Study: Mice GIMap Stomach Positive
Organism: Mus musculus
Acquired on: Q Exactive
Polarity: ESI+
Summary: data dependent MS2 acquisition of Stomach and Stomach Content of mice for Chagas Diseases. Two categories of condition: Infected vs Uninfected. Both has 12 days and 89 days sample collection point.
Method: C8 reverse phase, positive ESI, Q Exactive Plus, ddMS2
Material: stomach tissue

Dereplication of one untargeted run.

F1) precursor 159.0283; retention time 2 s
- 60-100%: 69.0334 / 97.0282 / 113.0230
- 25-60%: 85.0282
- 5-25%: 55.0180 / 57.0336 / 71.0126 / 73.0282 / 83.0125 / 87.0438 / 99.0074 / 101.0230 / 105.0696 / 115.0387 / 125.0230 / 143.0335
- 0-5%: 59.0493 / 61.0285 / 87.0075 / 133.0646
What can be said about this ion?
Ion formula C6H7O5+; adduct and structure open. (p = 1.00).
Peak assignments: 115.0387 = C5H7O3+ loss of CO2; 113.0230 = C5H5O3+ loss of CH2O2; 101.0230 = C4H5O3+ loss of C2H2O2; 99.0074 = C4H3O3+ loss of C2H4O2; 97.0282 = C5H5O2+ loss of CH2O3; 87.0438 = C4H7O2+ loss of C2O3; 87.0075 = C3H3O3+ loss of C3H4O2; 85.0282 = C4H5O2+ loss of C2H2O3; 83.0125 = C4H3O2+ loss of C2H4O3; 73.0282 = C3H5O2+ loss of C3H2O3; 71.0126 = C3H3O2+ loss of C3H4O3; 69.0334 = C4H5O+ loss of C2H2O4; 61.0285 = C2H5O2+ loss of C4H2O3; 59.0493 = C3H7O+ loss of C3O4; 57.0336 = C3H5O+; 55.0180 = C3H3O+

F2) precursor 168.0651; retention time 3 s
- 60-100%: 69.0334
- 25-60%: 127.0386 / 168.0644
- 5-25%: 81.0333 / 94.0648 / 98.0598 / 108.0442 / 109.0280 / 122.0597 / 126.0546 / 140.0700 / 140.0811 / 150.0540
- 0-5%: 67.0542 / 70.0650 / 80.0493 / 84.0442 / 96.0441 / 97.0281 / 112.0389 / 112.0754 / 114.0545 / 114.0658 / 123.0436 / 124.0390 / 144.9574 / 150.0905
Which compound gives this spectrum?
Ion formula C8H10NO3+; adduct and structure open. (p = 0.99).
Peak assignments: 168.0644 = precursor; 150.0540 = C8H8NO2+ loss of H2O; 140.0700 = C7H10NO2+ loss of CO; 127.0386 = C6H7O3+ loss of C2H3N; 126.0546 = C6H8NO2+ loss of C2H2O; 124.0390 = C6H6NO2+ loss of C2H4O; 122.0597 = C7H8NO+ loss of CH2O2; 112.0754 = C6H10NO+ loss of C2O2; 109.0280 = C6H5O2+ loss of C2H5NO; 108.0442 = C6H6NO+ loss of C2H4O2; 98.0598 = C5H8NO+ loss of C3H2O2; 96.0441 = C5H6NO+ loss of C3H4O2; 94.0648 = C6H8N+ loss of C2H2O3; 84.0442 = C4H6NO+ loss of C4H4O2; 81.0333 = C5H5O+ loss of C3H5NO2; 69.0334 = C4H5O+ loss of C4H5NO2

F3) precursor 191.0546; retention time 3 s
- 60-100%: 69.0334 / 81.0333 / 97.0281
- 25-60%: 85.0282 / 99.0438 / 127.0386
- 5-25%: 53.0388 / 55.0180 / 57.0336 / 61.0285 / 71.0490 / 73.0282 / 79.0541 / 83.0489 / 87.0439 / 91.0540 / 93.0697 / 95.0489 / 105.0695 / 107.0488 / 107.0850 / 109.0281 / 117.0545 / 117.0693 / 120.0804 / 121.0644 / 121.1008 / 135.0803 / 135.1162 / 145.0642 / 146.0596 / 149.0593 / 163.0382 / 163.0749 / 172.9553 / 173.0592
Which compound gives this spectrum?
Level 4: C7H10O6 | [M+H]+.
Peak assignments: 127.0386 = C6H7O3+ loss of CH2O2 + H2O; 117.0545 = C5H9O3+ loss of C2H2O3; 109.0281 = C6H5O2+ loss of CH6O4; 99.0438 = C5H7O2+ loss of C2H4O4; 97.0281 = C5H5O2+ loss of C2H6O4; 95.0489 = C6H7O+ loss of CH4O5; 87.0439 = C4H7O2+; 85.0282 = C4H5O2+; 83.0489 = C5H7O+; 81.0333 = C5H5O+; 79.0541 = C6H7+; 73.0282 = C3H5O2+; 71.0490 = C4H7O+; 69.0334 = C4H5O+; 61.0285 = C2H5O2+; 57.0336 = C3H5O+; 55.0180 = C3H3O+; 53.0388 = C4H5+

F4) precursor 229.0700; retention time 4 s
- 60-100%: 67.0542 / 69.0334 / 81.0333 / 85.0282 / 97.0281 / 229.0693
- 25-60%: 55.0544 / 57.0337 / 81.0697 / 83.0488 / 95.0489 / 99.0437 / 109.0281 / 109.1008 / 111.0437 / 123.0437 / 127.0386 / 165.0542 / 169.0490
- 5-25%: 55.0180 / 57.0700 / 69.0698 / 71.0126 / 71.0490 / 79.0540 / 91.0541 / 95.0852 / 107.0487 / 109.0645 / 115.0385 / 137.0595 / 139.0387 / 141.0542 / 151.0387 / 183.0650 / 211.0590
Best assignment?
Ion formula C10H13O6+; adduct and structure open. (p = 0.94).
Peak assignments: 229.0693 = precursor; 211.0590 = C10H11O5+ loss of H2O; 183.0650 = C9H11O4+ loss of CH2O2; 169.0490 = C8H9O4+ loss of C2H4O2; 165.0542 = C9H9O3+ loss of CH2O2 + H2O; 151.0387 = C8H7O3+ loss of C2H6O3; 141.0542 = C7H9O3+ loss of C3H4O3; 139.0387 = C7H7O3+ loss of C3H6O3; 137.0595 = C8H9O2+ loss of C2H4O4; 127.0386 = C6H7O3+; 123.0437 = C7H7O2+; 115.0385 = C5H7O3+; 111.0437 = C6H7O2+; 109.0645 = C7H9O+; 109.0281 = C6H5O2+; 107.0487 = C7H7O+; 99.0437 = C5H7O2+; 97.0281 = C5H5O2+; 95.0852 = C7H11+; 95.0489 = C6H7O+; 91.0541 = C7H7+; 85.0282 = C4H5O2+; 83.0488 = C5H7O+; 81.0697 = C6H9+; 81.0333 = C5H5O+; 79.0540 = C6H7+; 71.0490 = C4H7O+; 71.0126 = C3H3O2+; 69.0698 = C5H9+; 69.0334 = C4H5O+; 67.0542 = C5H7+; 57.0700 = C4H9+; 57.0337 = C3H5O+; 55.0544 = C4H7+; 55.0180 = C3H3O+

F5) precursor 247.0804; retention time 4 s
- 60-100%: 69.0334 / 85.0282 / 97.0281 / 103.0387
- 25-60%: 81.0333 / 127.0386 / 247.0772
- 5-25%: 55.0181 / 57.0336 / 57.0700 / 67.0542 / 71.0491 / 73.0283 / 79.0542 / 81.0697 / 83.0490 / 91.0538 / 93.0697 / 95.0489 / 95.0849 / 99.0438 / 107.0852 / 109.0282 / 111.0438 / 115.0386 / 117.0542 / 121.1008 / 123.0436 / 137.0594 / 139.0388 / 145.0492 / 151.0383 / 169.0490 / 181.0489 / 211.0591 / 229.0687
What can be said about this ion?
Ion formula C10H15O7+; adduct and structure open. (p = 0.97).
Peak assignments: 211.0591 = C10H11O5+ loss of 2 H2O; 181.0489 = C9H9O4+ loss of CH6O3; 169.0490 = C8H9O4+ loss of C2H6O3; 151.0383 = C8H7O3+ loss of C2H8O4; 145.0492 = C6H9O4+; 139.0388 = C7H7O3+; 137.0594 = C8H9O2+; 127.0386 = C6H7O3+; 123.0436 = C7H7O2+; 117.0542 = C5H9O3+; 115.0386 = C5H7O3+; 111.0438 = C6H7O2+; 109.0282 = C6H5O2+; 107.0852 = C8H11+; 103.0387 = C4H7O3+; 99.0438 = C5H7O2+; 97.0281 = C5H5O2+; 95.0849 = C7H11+; 95.0489 = C6H7O+; 93.0697 = C7H9+; 91.0538 = C7H7+; 85.0282 = C4H5O2+; 83.0490 = C5H7O+; 81.0697 = C6H9+; 81.0333 = C5H5O+; 79.0542 = C6H7+; 73.0283 = C3H5O2+; 71.0491 = C4H7O+; 69.0334 = C4H5O+; 67.0542 = C5H7+; 57.0700 = C4H9+; 57.0336 = C3H5O+; 55.0181 = C3H3O+

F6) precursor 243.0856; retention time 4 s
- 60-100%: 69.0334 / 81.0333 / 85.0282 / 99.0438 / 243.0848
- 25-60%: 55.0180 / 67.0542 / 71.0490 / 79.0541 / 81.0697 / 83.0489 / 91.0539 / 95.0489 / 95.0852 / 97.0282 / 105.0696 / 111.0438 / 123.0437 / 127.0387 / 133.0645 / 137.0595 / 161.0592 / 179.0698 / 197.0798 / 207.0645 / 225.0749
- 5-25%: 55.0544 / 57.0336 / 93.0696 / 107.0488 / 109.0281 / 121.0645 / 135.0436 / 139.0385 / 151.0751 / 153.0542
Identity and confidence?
Ion formula C11H15O6+; adduct and structure open. (p = 0.97).
Peak assignments: 243.0848 = precursor; 225.0749 = C11H13O5+ loss of H2O; 207.0645 = C11H11O4+ loss of 2 H2O; 197.0798 = C10H13O4+ loss of CH2O2; 179.0698 = C10H11O3+ loss of CH2O2 + H2O; 161.0592 = C10H9O2+ loss of CH6O4; 153.0542 = C8H9O3+ loss of C3H6O3; 151.0751 = C9H11O2+ loss of C2H4O4; 139.0385 = C7H7O3+; 137.0595 = C8H9O2+; 135.0436 = C8H7O2+; 133.0645 = C9H9O+; 127.0387 = C6H7O3+; 123.0437 = C7H7O2+; 121.0645 = C8H9O+; 111.0438 = C6H7O2+; 109.0281 = C6H5O2+; 107.0488 = C7H7O+; 105.0696 = C8H9+; 99.0438 = C5H7O2+; 97.0282 = C5H5O2+; 95.0852 = C7H11+; 95.0489 = C6H7O+; 93.0696 = C7H9+; 91.0539 = C7H7+; 85.0282 = C4H5O2+; 83.0489 = C5H7O+; 81.0697 = C6H9+; 81.0333 = C5H5O+; 79.0541 = C6H7+; 71.0490 = C4H7O+; 69.0334 = C4H5O+; 67.0542 = C5H7+; 57.0336 = C3H5O+; 55.0544 = C4H7+; 55.0180 = C3H3O+

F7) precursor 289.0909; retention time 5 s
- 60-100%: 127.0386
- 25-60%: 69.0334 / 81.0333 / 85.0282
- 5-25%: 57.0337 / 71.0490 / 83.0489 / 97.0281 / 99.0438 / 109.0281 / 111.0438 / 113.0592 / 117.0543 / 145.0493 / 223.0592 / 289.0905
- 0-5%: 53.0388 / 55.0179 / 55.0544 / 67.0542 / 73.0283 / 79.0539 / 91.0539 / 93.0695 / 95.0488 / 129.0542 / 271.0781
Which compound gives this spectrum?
Ion formula C12H17O8+; adduct and structure open. (p = 1.00).
Peak assignments: 289.0905 = precursor; 223.0592 = C11H11O5+ loss of CH6O3; 145.0493 = C6H9O4+; 127.0386 = C6H7O3+; 117.0543 = C5H9O3+; 113.0592 = C6H9O2+; 111.0438 = C6H7O2+; 109.0281 = C6H5O2+; 99.0438 = C5H7O2+; 97.0281 = C5H5O2+; 95.0488 = C6H7O+; 85.0282 = C4H5O2+; 83.0489 = C5H7O+; 81.0333 = C5H5O+; 71.0490 = C4H7O+; 69.0334 = C4H5O+; 57.0337 = C3H5O+; 55.0179 = C3H3O+; 53.0388 = C4H5+

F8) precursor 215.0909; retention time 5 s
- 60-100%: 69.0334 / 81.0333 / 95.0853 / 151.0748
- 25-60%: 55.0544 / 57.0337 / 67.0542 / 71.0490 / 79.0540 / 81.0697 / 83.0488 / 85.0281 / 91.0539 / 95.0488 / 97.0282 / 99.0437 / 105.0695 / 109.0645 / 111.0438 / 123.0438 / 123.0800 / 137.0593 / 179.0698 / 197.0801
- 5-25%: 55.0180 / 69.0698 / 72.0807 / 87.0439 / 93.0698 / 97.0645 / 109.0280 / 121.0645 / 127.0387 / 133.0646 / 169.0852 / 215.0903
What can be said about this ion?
Level 4: C10H14O5 | [M+H]+.
Peak assignments: 215.0903 = precursor; 197.0801 = C10H13O4+ loss of H2O; 179.0698 = C10H11O3+ loss of 2 H2O; 169.0852 = C9H13O3+ loss of CH2O2; 151.0748 = C9H11O2+ loss of CH2O2 + H2O; 137.0593 = C8H9O2+ loss of C2H6O3; 133.0646 = C9H9O+ loss of CH6O4; 127.0387 = C6H7O3+ loss of C4H8O2; 123.0800 = C8H11O+ loss of C2H4O4; 123.0438 = C7H7O2+ loss of C3H8O3; 121.0645 = C8H9O+ loss of C2H6O4; 111.0438 = C6H7O2+; 109.0645 = C7H9O+; 109.0280 = C6H5O2+; 105.0695 = C8H9+; 99.0437 = C5H7O2+; 97.0645 = C6H9O+; 97.0282 = C5H5O2+; 95.0853 = C7H11+; 95.0488 = C6H7O+; 93.0698 = C7H9+; 91.0539 = C7H7+; 87.0439 = C4H7O2+; 85.0281 = C4H5O2+; 83.0488 = C5H7O+; 81.0697 = C6H9+; 81.0333 = C5H5O+; 79.0540 = C6H7+; 71.0490 = C4H7O+; 69.0698 = C5H9+; 69.0334 = C4H5O+; 67.0542 = C5H7+; 57.0337 = C3H5O+; 55.0544 = C4H7+; 55.0180 = C3H3O+

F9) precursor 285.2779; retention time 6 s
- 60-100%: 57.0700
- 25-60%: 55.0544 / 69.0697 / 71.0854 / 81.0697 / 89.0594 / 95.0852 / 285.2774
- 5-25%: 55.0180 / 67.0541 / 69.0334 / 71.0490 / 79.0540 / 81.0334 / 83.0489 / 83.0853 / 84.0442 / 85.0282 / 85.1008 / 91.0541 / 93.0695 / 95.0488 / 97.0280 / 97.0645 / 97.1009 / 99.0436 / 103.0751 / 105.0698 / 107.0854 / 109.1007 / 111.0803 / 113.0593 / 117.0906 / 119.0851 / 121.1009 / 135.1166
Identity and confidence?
Ion formula C18H37O2+; adduct and structure open. Likely class: Fatty Acyls. (p = 1.00).
Peak assignments: 285.2774 = precursor; 135.1166 = C10H15+; 121.1009 = C9H13+; 117.0906 = C6H13O2+; 111.0803 = C7H11O+; 109.1007 = C8H13+; 107.0854 = C8H11+; 103.0751 = C5H11O2+; 97.1009 = C7H13+; 97.0645 = C6H9O+; 95.0852 = C7H11+; 93.0695 = C7H9+; 85.1008 = C6H13+; 83.0853 = C6H11+; 83.0489 = C5H7O+; 81.0697 = C6H9+; 79.0540 = C6H7+; 71.0854 = C5H11+; 71.0490 = C4H7O+; 69.0697 = C5H9+; 69.0334 = C4H5O+; 67.0541 = C5H7+; 57.0700 = C4H9+; 55.0544 = C4H7+; 55.0180 = C3H3O+

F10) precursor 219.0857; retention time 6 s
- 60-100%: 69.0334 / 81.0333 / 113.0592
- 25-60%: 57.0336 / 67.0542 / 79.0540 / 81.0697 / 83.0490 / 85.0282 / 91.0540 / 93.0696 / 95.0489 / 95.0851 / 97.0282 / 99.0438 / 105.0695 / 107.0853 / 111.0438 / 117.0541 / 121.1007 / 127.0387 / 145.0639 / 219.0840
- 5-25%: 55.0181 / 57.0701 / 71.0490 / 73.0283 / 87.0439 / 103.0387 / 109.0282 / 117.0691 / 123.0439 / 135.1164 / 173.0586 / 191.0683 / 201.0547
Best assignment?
Level 4: C9H14O6 | [M+H]+.
Peak assignments: 219.0840 = precursor; 127.0387 = C6H7O3+ loss of C3H8O3; 123.0439 = C7H7O2+ loss of C2H8O4; 117.0541 = C5H9O3+; 113.0592 = C6H9O2+; 111.0438 = C6H7O2+; 109.0282 = C6H5O2+; 107.0853 = C8H11+; 105.0695 = C8H9+; 103.0387 = C4H7O3+; 99.0438 = C5H7O2+; 97.0282 = C5H5O2+; 95.0851 = C7H11+; 95.0489 = C6H7O+; 93.0696 = C7H9+; 91.0540 = C7H7+; 87.0439 = C4H7O2+; 85.0282 = C4H5O2+; 83.0490 = C5H7O+; 81.0697 = C6H9+; 81.0333 = C5H5O+; 79.0540 = C6H7+; 73.0283 = C3H5O2+; 71.0490 = C4H7O+; 69.0334 = C4H5O+; 67.0542 = C5H7+; 57.0701 = C4H9+; 57.0336 = C3H5O+; 55.0181 = C3H3O+

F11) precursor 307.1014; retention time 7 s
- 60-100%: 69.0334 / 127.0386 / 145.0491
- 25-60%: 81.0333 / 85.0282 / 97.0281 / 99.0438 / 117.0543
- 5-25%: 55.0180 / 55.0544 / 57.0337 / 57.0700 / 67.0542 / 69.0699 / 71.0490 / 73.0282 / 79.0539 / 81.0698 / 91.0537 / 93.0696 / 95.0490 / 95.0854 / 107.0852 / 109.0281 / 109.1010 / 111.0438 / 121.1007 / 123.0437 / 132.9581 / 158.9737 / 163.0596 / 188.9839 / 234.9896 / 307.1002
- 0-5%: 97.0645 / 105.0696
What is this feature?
Ion formula C12H19O9+; adduct and structure open. (p = 0.97).
Peak assignments: 307.1002 = precursor; 163.0596 = C6H11O5+; 145.0491 = C6H9O4+; 127.0386 = C6H7O3+; 123.0437 = C7H7O2+; 121.1007 = C9H13+; 117.0543 = C5H9O3+; 111.0438 = C6H7O2+; 109.1010 = C8H13+; 109.0281 = C6H5O2+; 107.0852 = C8H11+; 99.0438 = C5H7O2+; 97.0281 = C5H5O2+; 95.0854 = C7H11+; 95.0490 = C6H7O+; 93.0696 = C7H9+; 91.0537 = C7H7+; 85.0282 = C4H5O2+; 81.0698 = C6H9+; 81.0333 = C5H5O+; 79.0539 = C6H7+; 73.0282 = C3H5O2+; 71.0490 = C4H7O+; 69.0699 = C5H9+; 69.0334 = C4H5O+; 67.0542 = C5H7+; 57.0700 = C4H9+; 57.0337 = C3H5O+; 55.0544 = C4H7+; 55.0180 = C3H3O+

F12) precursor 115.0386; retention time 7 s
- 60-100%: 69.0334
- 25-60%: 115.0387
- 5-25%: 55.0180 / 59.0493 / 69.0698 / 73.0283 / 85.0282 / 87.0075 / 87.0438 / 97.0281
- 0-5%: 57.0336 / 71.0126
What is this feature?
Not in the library, but it fragments like Phloroglucinol (Oc1cc(O)cc(O)c1) offset by -12.0000 = -C. Likely C5H6O3, observed as [M+H]+. The link is tentative.
Peak assignments: 115.0387 = precursor; 97.0281 = C5H5O2+ loss of H2O; 87.0438 = C4H7O2+ loss of CO; 69.0334 = C4H5O+ loss of CH2O2; 59.0493 = C3H7O+ loss of C2O2; 57.0336 = C3H5O+ loss of C2H2O2; 55.0180 = C3H3O+ loss of C2H4O2
